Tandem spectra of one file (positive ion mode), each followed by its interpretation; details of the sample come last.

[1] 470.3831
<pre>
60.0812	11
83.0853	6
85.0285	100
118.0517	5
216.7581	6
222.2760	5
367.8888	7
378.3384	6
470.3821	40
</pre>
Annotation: CAR 20:1;O, C27H51NO5, [M+H]+; acylcarnitine by its class-specific fragments. Elutes at 6.8 min.
Assigned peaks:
  m/z 470.3821 C27H52NO5+ precursor
  m/z 85.0285 C4H5O2+
  m/z 83.0853 C6H11+
  m/z 60.0812 C3H10N+

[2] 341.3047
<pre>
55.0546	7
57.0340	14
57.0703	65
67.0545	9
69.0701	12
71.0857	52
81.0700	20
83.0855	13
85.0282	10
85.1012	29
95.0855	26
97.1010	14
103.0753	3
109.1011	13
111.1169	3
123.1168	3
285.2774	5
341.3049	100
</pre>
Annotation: The ion is C21H41O3+. Likely class: Glycerolipids. Elutes at 6.7 min.
Assigned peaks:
  m/z 341.3049 C21H41O3+ precursor
  m/z 285.2774 C18H37O2+
  m/z 123.1168 C9H15+
  m/z 111.1169 C8H15+
  m/z 109.1011 C8H13+
  m/z 97.1010 C7H13+
  m/z 95.0855 C7H11+
  m/z 85.1012 C6H13+
  m/z 85.0282 C4H5O2+
  m/z 83.0855 C6H11+
  m/z 81.0700 C6H9+
  m/z 71.0857 C5H11+
  m/z 69.0701 C5H9+
  m/z 67.0545 C5H7+
  m/z 57.0703 C4H9+
  m/z 57.0340 C3H5O+
  m/z 55.0546 C4H7+

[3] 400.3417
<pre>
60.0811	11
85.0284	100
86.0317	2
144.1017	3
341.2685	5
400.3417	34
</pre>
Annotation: The ion is C23H46NO4+. Likely class: Fatty Acyls. Elutes at 6.7 min.
Assigned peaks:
  m/z 400.3417 C23H46NO4+ precursor
  m/z 341.2685 C20H37O4+
  m/z 85.0284 C4H5O2+
  m/z 60.0811 C3H10N+

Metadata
Sample origin: Mus musculus
MS platform: Q Exactive
Study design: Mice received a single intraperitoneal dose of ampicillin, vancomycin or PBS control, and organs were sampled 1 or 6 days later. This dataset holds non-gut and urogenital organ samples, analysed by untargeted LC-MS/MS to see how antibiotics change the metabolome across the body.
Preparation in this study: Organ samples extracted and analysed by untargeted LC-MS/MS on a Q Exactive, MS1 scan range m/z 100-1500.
Material: lung
Sex: female
Dataset: ABX 3D Mouse Plates 22-28
Accession: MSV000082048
